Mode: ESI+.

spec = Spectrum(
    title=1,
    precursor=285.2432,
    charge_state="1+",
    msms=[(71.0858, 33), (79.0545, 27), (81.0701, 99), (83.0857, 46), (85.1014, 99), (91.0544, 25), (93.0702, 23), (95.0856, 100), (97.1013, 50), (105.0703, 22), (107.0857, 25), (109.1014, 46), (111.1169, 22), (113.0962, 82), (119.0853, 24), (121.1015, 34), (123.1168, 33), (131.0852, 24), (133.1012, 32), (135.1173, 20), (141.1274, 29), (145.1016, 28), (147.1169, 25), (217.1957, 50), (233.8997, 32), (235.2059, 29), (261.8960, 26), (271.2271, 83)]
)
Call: The ion is C17H33O3+. (p = 1.00). Eluted at 472 s.
Assigned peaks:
  71.0858: C5H11+
  79.0545: C6H7+
  81.0701: C6H9+
  83.0857: C6H11+
  85.1014: C6H13+
  91.0544: C7H7+
  93.0702: C7H9+
  95.0856: C7H11+
  97.1013: C7H13+
  105.0703: C8H9+
  107.0857: C8H11+
  109.1014: C8H13+
  111.1169: C8H15+
  113.0962: C7H13O+
  119.0853: C9H11+
  123.1168: C9H15+
  131.0852: C10H11+
  141.1274: C9H17O+
  145.1016: C11H13+
  147.1169: C11H15+
  217.1957: C16H25+
  235.2059: C16H27O+
  271.2271: C16H31O3+

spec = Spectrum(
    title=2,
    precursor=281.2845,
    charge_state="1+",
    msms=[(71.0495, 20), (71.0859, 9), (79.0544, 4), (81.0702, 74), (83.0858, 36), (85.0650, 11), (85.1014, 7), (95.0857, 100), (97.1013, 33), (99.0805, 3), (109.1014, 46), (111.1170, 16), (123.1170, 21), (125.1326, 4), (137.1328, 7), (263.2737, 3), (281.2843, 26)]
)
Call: The ion is C19H37O+. (p = 1.00). Eluted at 478 s.
Assigned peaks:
  71.0495: C4H7O+
  71.0859: C5H11+
  81.0702: C6H9+
  83.0858: C6H11+
  85.0650: C5H9O+
  85.1014: C6H13+
  95.0857: C7H11+
  97.1013: C7H13+
  109.1014: C8H13+
  111.1170: C8H15+
  123.1170: C9H15+
  137.1328: C10H17+
  281.2843: C19H37O+ precursor

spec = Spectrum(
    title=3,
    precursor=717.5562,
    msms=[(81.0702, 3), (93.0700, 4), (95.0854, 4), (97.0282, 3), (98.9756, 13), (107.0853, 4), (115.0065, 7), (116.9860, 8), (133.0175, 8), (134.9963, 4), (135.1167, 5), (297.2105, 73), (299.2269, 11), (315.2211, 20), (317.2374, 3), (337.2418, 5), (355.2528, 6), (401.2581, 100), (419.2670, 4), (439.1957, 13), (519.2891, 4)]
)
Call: No confident match or formula. Eluted at 479 s.

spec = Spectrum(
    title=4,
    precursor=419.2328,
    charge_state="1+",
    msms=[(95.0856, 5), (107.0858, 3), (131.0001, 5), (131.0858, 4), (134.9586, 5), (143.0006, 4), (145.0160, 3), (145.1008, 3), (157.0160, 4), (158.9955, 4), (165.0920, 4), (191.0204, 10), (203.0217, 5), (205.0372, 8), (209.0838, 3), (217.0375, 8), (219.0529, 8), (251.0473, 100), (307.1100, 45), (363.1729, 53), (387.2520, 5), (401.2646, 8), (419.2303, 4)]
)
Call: No confident match or formula. Eluted at 480 s.

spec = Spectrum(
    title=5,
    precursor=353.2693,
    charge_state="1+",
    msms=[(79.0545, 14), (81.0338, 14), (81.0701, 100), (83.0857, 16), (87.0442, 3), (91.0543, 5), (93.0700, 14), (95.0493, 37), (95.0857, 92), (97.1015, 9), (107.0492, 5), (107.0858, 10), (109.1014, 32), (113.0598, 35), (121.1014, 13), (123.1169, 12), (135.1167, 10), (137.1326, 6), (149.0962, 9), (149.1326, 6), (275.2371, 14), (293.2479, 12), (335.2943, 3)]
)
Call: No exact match. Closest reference: Avocadene 1-acetate, C=CCCCCCCCCCCCC(O)CC(O)COC(C)=O ([M+H-H2O]+ 311.2581), shifted by +42.0106 (+C2H2O). Ion formula C21H37O4+. Suggests an acetyl group added. The scaffold is a hypothesis. Eluted at 490 s.
Assigned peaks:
  79.0545: C6H7+
  81.0701: C6H9+
  83.0857: C6H11+
  87.0442: C4H7O2+
  91.0543: C7H7+
  93.0700: C7H9+
  95.0493: C6H7O+
  95.0857: C7H11+
  97.1015: C7H13+
  107.0858: C8H11+
  109.1014: C8H13+
  113.0598: C6H9O2+
  123.1169: C9H15+
  137.1326: C10H17+
  149.0962: C10H13O+
  149.1326: C11H17+
  275.2371: C19H31O+
  293.2479: C19H33O2+

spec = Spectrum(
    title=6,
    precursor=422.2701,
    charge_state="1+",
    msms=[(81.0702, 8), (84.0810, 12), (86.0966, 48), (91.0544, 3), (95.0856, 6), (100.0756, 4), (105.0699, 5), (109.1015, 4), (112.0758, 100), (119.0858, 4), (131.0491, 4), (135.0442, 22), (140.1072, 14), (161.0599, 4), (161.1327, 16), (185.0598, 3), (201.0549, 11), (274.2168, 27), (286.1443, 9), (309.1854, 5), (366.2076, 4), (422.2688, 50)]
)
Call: Tentative composition C27H36NO3+. (p = 0.88). Eluted at 500 s.
Assigned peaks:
  81.0702: C6H9+
  84.0810: C5H10N+
  86.0966: C5H12N+
  95.0856: C7H11+
  100.0756: C5H10NO+
  105.0699: C8H9+
  112.0758: C6H10NO+
  119.0858: C9H11+
  135.0442: C8H7O2+
  140.1072: C8H14NO+
  161.0599: C10H9O2+
  161.1327: C12H17+
  201.0549: C12H9O3+
  274.2168: C18H28NO+
  286.1443: C17H20NO3+
  309.1854: C21H25O2+
  422.2688: C27H36NO3+ precursor

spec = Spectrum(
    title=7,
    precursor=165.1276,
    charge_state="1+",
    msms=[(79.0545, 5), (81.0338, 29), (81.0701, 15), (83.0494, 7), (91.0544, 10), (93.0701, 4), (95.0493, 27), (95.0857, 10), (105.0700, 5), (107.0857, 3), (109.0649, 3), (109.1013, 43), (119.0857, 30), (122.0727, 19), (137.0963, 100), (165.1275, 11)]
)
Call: The ion is C11H17O+. (p = 1.00). Eluted at 503 s.
Assigned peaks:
  79.0545: C6H7+
  81.0338: C5H5O+
  81.0701: C6H9+
  83.0494: C5H7O+
  91.0544: C7H7+
  95.0493: C6H7O+
  95.0857: C7H11+
  105.0700: C8H9+
  109.1013: C8H13+
  119.0857: C9H11+
  122.0727: C8H10O+•
  137.0963: C9H13O+
  165.1275: C11H17O+ precursor

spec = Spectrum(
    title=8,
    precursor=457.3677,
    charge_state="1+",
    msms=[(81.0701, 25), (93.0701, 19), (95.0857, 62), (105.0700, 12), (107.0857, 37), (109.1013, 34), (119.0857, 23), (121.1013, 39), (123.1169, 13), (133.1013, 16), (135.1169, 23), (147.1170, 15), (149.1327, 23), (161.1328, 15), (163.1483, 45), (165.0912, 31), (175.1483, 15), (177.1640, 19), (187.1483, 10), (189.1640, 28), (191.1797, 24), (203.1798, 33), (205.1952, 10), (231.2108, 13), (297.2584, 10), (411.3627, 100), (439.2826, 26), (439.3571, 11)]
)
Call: Likely formula C30H48O3 ([M+H]+, ion C30H49O3+). Class: Prenol lipids. (p = 0.96). Eluted at 506 s.
Assigned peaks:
  81.0701: C6H9+
  93.0701: C7H9+
  95.0857: C7H11+
  105.0700: C8H9+
  107.0857: C8H11+
  109.1013: C8H13+
  119.0857: C9H11+
  123.1169: C9H15+
  147.1170: C11H15+
  149.1327: C11H17+
  161.1328: C12H17+
  163.1483: C12H19+
  165.0912: C10H13O2+
  175.1483: C13H19+
  177.1640: C13H21+
  187.1483: C14H19+
  189.1640: C14H21+
  191.1797: C14H23+
  203.1798: C15H23+
  205.1952: C15H25+
  231.2108: C17H27+
  297.2584: C22H33+
  411.3627: C29H47O+
  439.3571: C30H47O2+
Chance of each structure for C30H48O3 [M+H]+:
  Oleanolic acid, CC1(C)CCC2(C(=O)O)CCC3(C)C(=CCC4C5(C)CCC(O)C(C)(C)C5CCC43C)C2C1 0.30
  Ursolic acid, CC1CCC2(C(=O)O)CCC3(C)C(=CCC4C5(C)CCC(O)C(C)(C)C5CCC43C)C2C1C 0.15
  CC(C)=C1CCC2(C(=O)O)CCC3(C)C(CCC4C5(C)CCC(O)C(C)(C)C5CCC43C)C12 0.08
  28-oxoallobetulin, CC1(C)CCC23CCC4(C)C(CCC5C6(C)CCC(O)C(C)(C)C6CCC54C)C2C1OC3=O 0.04
  Maprounic acid, CC1(C)CCC2(C(=O)O)CC=C3C(C)(CCC4C3(C)CCC3C(C)(C)C(O)CCC43C)C2C1 0.03
  other 0.40

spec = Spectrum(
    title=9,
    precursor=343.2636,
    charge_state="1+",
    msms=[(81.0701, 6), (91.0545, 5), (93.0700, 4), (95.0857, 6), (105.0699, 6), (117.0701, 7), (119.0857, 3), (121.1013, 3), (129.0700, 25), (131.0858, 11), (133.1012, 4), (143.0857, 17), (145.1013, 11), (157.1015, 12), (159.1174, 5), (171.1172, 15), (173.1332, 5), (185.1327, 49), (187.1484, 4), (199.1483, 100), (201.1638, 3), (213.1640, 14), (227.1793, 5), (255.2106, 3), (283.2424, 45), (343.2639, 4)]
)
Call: The ion is C23H35O2+. (p = 1.00). Eluted at 509 s.
Assigned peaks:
  81.0701: C6H9+
  91.0545: C7H7+
  95.0857: C7H11+
  105.0699: C8H9+
  117.0701: C9H9+
  129.0700: C10H9+
  131.0858: C10H11+
  143.0857: C11H11+
  145.1013: C11H13+
  157.1015: C12H13+
  159.1174: C12H15+
  171.1172: C13H15+
  173.1332: C13H17+
  185.1327: C14H17+
  199.1483: C15H19+
  213.1640: C16H21+
  227.1793: C17H23+
  283.2424: C21H31+
  343.2639: C23H35O2+ precursor
Chance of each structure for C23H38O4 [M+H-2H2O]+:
  Meteneprost, C=C1CC(O)C(C=CC(O)C(C)(C)CCCC)C1CC=CCCCC(=O)O 0.11
  other 0.89

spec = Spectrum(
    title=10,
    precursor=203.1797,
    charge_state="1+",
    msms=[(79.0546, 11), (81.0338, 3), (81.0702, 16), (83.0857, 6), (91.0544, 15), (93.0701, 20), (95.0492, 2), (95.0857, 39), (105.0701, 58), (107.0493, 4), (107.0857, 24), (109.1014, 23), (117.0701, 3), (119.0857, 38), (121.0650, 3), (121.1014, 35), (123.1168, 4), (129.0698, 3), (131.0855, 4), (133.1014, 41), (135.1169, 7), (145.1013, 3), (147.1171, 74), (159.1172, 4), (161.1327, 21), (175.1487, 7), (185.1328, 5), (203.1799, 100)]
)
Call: The ion is C15H23+. (p = 1.00). Eluted at 510 s.
Assigned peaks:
  79.0546: C6H7+
  81.0702: C6H9+
  83.0857: C6H11+
  91.0544: C7H7+
  93.0701: C7H9+
  95.0857: C7H11+
  105.0701: C8H9+
  107.0857: C8H11+
  109.1014: C8H13+
  117.0701: C9H9+
  119.0857: C9H11+
  123.1168: C9H15+
  131.0855: C10H11+
  147.1171: C11H15+
  159.1172: C12H15+
  161.1327: C12H17+
  175.1487: C13H19+
  203.1799: C15H23+ precursor

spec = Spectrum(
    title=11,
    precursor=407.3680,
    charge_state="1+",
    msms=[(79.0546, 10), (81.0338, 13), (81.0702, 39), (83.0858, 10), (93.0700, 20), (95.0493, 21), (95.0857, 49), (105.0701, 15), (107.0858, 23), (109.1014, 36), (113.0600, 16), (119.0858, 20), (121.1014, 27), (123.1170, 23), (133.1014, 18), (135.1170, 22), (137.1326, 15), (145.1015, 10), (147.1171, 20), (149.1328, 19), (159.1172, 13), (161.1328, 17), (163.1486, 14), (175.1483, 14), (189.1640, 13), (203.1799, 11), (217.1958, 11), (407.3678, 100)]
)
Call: The ion is C30H47+. (p = 0.97). Eluted at 511 s.
Assigned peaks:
  79.0546: C6H7+
  81.0702: C6H9+
  83.0858: C6H11+
  93.0700: C7H9+
  95.0857: C7H11+
  105.0701: C8H9+
  107.0858: C8H11+
  109.1014: C8H13+
  119.0858: C9H11+
  123.1170: C9H15+
  137.1326: C10H17+
  145.1015: C11H13+
  147.1171: C11H15+
  149.1328: C11H17+
  159.1172: C12H15+
  161.1328: C12H17+
  163.1486: C12H19+
  175.1483: C13H19+
  189.1640: C14H21+
  203.1799: C15H23+
  217.1958: C16H25+
  407.3678: C30H47+ precursor

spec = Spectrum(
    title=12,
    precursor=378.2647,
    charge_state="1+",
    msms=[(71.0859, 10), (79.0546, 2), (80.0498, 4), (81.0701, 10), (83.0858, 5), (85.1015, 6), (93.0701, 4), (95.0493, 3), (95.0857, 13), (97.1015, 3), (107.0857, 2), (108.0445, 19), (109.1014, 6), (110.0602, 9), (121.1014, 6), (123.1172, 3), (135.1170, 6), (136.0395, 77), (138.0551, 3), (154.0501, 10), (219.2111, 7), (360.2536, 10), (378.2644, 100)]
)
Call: The ion is C22H36NO4+. Class: Benzene and substituted derivatives. (p = 1.00). Eluted at 511 s.
Assigned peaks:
  71.0859: C5H11+
  80.0498: C5H6N+
  81.0701: C6H9+
  83.0858: C6H11+
  85.1015: C6H13+
  93.0701: C7H9+
  95.0493: C6H7O+
  95.0857: C7H11+
  97.1015: C7H13+
  108.0445: C6H6NO+
  109.1014: C8H13+
  110.0602: C6H8NO+
  136.0395: C7H6NO2+
  138.0551: C7H8NO2+
  154.0501: C7H8NO3+
  219.2111: C16H27+
  360.2536: C22H34NO3+
  378.2644: C22H36NO4+ precursor

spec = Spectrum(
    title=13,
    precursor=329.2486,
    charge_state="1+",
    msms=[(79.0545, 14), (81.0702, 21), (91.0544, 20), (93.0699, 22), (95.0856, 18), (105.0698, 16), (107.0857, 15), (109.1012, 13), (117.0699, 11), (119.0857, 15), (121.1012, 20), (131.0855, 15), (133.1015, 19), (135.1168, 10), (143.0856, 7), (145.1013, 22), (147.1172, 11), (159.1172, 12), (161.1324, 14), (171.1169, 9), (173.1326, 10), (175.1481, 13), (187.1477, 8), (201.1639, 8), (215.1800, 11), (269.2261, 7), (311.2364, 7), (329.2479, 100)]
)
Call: The ion is C22H33O2+. Class: Fatty Acyls. (p = 1.00). Eluted at 513 s.
Assigned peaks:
  79.0545: C6H7+
  81.0702: C6H9+
  91.0544: C7H7+
  93.0699: C7H9+
  95.0856: C7H11+
  105.0698: C8H9+
  107.0857: C8H11+
  109.1012: C8H13+
  117.0699: C9H9+
  119.0857: C9H11+
  131.0855: C10H11+
  143.0856: C11H11+
  145.1013: C11H13+
  147.1172: C11H15+
  159.1172: C12H15+
  161.1324: C12H17+
  171.1169: C13H15+
  173.1326: C13H17+
  175.1481: C13H19+
  187.1477: C14H19+
  201.1639: C15H21+
  215.1800: C16H23+
  269.2261: C20H29+
  311.2364: C22H31O+
  329.2479: C22H33O2+ precursor

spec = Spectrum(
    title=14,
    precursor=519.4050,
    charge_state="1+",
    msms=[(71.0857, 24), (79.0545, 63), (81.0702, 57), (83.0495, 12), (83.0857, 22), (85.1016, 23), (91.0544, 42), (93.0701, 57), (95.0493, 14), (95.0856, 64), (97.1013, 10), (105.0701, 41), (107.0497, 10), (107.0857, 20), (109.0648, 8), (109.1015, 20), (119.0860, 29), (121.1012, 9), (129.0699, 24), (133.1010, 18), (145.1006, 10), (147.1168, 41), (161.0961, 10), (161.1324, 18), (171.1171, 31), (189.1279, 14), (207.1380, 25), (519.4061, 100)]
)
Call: Tentative composition C32H55O5+. (p = 0.85). Eluted at 513 s.
Assigned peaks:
  71.0857: C5H11+
  79.0545: C6H7+
  81.0702: C6H9+
  83.0495: C5H7O+
  83.0857: C6H11+
  85.1016: C6H13+
  91.0544: C7H7+
  93.0701: C7H9+
  95.0493: C6H7O+
  95.0856: C7H11+
  97.1013: C7H13+
  105.0701: C8H9+
  107.0497: C7H7O+
  107.0857: C8H11+
  109.0648: C7H9O+
  109.1015: C8H13+
  119.0860: C9H11+
  129.0699: C10H9+
  145.1006: C11H13+
  147.1168: C11H15+
  161.0961: C11H13O+
  161.1324: C12H17+
  171.1171: C13H15+
  189.1279: C13H17O+
  207.1380: C13H19O2+
  519.4061: C32H55O5+ precursor

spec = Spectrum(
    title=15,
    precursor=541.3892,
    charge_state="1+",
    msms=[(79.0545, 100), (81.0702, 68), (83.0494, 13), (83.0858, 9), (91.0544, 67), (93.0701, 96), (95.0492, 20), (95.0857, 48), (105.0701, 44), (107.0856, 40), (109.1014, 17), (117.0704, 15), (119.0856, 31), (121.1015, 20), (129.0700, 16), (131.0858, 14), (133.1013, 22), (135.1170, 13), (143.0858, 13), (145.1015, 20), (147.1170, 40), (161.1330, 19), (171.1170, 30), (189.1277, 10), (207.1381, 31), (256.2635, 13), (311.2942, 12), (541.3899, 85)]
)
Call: The ion is C34H53O5+. (p = 0.98). Eluted at 515 s.
Assigned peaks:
  79.0545: C6H7+
  81.0702: C6H9+
  83.0494: C5H7O+
  83.0858: C6H11+
  91.0544: C7H7+
  93.0701: C7H9+
  95.0492: C6H7O+
  95.0857: C7H11+
  105.0701: C8H9+
  107.0856: C8H11+
  109.1014: C8H13+
  117.0704: C9H9+
  119.0856: C9H11+
  129.0700: C10H9+
  131.0858: C10H11+
  143.0858: C11H11+
  145.1015: C11H13+
  147.1170: C11H15+
  161.1330: C12H17+
  171.1170: C13H15+
  189.1277: C13H17O+
  207.1381: C13H19O2+
  311.2942: C20H39O2+
  541.3899: C34H53O5+ precursor

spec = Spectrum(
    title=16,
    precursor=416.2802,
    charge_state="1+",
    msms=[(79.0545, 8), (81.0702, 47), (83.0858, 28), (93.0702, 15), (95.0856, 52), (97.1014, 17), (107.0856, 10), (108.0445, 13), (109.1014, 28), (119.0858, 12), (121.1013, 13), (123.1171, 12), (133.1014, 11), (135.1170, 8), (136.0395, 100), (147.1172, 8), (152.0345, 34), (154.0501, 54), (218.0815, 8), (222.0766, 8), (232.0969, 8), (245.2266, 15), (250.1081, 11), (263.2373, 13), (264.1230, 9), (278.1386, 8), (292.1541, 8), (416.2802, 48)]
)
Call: Likely formula C25H37NO4 ([M+H]+, ion C25H38NO4+). Class: Benzene and substituted derivatives. (p = 0.88). Eluted at 516 s.
Assigned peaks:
  79.0545: C6H7+
  81.0702: C6H9+
  83.0858: C6H11+
  93.0702: C7H9+
  95.0856: C7H11+
  97.1014: C7H13+
  107.0856: C8H11+
  108.0445: C6H6NO+
  109.1014: C8H13+
  119.0858: C9H11+
  123.1171: C9H15+
  136.0395: C7H6NO2+
  147.1172: C11H15+
  152.0345: C7H6NO3+
  154.0501: C7H8NO3+
  218.0815: C12H12NO3+
  222.0766: C11H12NO4+
  232.0969: C13H14NO3+
  245.2266: C18H29+
  250.1081: C13H16NO4+
  263.2373: C18H31O+
  264.1230: C14H18NO4+
  278.1386: C15H20NO4+
  292.1541: C16H22NO4+
  416.2802: C25H38NO4+ precursor

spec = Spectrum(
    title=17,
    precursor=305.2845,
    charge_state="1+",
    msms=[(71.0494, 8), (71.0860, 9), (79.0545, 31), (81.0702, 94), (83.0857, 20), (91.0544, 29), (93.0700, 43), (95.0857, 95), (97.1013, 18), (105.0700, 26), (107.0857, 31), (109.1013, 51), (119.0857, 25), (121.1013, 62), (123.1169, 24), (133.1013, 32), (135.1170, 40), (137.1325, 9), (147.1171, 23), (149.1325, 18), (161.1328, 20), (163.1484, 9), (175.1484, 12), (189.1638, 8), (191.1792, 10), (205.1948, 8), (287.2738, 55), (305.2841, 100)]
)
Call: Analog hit: FA 18:2 | [M+H-H2O]+ | delta +42.0470 | +C3H6. That gives C21H37O+. Suggests C3H6 more (longer chain). Eluted at 517 s.
Assigned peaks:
  79.0545: C6H7+
  81.0702: C6H9+
  83.0857: C6H11+
  91.0544: C7H7+
  93.0700: C7H9+
  95.0857: C7H11+
  97.1013: C7H13+
  105.0700: C8H9+
  107.0857: C8H11+
  109.1013: C8H13+
  119.0857: C9H11+
  123.1169: C9H15+
  137.1325: C10H17+
  147.1171: C11H15+
  149.1325: C11H17+
  161.1328: C12H17+
  163.1484: C12H19+
  175.1484: C13H19+
  189.1638: C14H21+
  191.1792: C14H23+
  205.1948: C15H25+
  287.2738: C21H35+
  305.2841: C21H37O+ precursor

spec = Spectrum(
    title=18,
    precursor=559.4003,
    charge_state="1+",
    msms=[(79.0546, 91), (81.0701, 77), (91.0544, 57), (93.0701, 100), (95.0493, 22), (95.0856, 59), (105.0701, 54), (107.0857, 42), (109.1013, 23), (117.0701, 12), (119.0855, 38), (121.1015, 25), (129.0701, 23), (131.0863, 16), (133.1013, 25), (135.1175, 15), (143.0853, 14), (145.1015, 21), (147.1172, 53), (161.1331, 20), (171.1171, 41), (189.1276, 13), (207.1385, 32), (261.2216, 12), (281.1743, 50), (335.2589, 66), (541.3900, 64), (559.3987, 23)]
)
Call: Tentative composition C34H55O6+. (p = 0.81). Eluted at 518 s.
Assigned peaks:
  79.0546: C6H7+
  81.0701: C6H9+
  91.0544: C7H7+
  93.0701: C7H9+
  95.0493: C6H7O+
  95.0856: C7H11+
  105.0701: C8H9+
  107.0857: C8H11+
  109.1013: C8H13+
  117.0701: C9H9+
  119.0855: C9H11+
  129.0701: C10H9+
  131.0863: C10H11+
  143.0853: C11H11+
  145.1015: C11H13+
  147.1172: C11H15+
  161.1331: C12H17+
  171.1171: C13H15+
  189.1276: C13H17O+
  207.1385: C13H19O2+
  261.2216: C18H29O+
  281.1743: C16H25O4+
  335.2589: C21H35O3+
  541.3900: C34H53O5+
  559.3987: C34H55O6+ precursor

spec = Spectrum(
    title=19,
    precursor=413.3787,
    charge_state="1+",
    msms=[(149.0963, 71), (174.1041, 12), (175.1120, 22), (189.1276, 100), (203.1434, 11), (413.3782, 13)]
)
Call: The ion is C29H49O+. Class: Prenol lipids. (p = 1.00). Eluted at 520 s.
Assigned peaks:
  149.0963: C10H13O+
  174.1041: C12H14O+•
  175.1120: C12H15O+
  189.1276: C13H17O+
  203.1434: C14H19O+
  413.3782: C29H49O+ precursor

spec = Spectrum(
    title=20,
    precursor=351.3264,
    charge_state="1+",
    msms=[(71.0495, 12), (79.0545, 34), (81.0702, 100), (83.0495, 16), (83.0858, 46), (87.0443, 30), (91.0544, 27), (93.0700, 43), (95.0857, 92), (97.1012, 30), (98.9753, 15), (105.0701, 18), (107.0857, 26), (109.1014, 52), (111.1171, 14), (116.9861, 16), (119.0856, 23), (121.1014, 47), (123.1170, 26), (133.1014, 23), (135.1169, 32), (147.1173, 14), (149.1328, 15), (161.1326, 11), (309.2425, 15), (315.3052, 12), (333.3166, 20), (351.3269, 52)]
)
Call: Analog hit: FA 20:2 | [M+H]+ | delta +42.0470 | +C3H6. That gives C23H42O2 ([M+H]+). Most simply C3H6 more (longer chain), position undetermined. The scaffold is a hypothesis. Eluted at 528 s.
Assigned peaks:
  79.0545: C6H7+
  81.0702: C6H9+
  83.0495: C5H7O+
  83.0858: C6H11+
  91.0544: C7H7+
  93.0700: C7H9+
  95.0857: C7H11+
  97.1012: C7H13+
  105.0701: C8H9+
  107.0857: C8H11+
  109.1014: C8H13+
  111.1171: C8H15+
  119.0856: C9H11+
  123.1170: C9H15+
  147.1173: C11H15+
  149.1328: C11H17+
  161.1326: C12H17+
  315.3052: C23H39+
  333.3166: C23H41O+
  351.3269: C23H43O2+ precursor

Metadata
Organisms in the study include: Homo sapiens, Solanum lycopersicum
Instrument: Q Exactive
Preparation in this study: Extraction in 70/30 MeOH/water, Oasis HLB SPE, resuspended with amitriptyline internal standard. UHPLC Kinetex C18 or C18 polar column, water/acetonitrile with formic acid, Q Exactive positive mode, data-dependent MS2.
Group: mixture percent fecal 1_fecal 2_tomato_serum: 20_40_20_20
Extract: 70/30 methanol/water, SPE
Material: mixture of extracts
Method: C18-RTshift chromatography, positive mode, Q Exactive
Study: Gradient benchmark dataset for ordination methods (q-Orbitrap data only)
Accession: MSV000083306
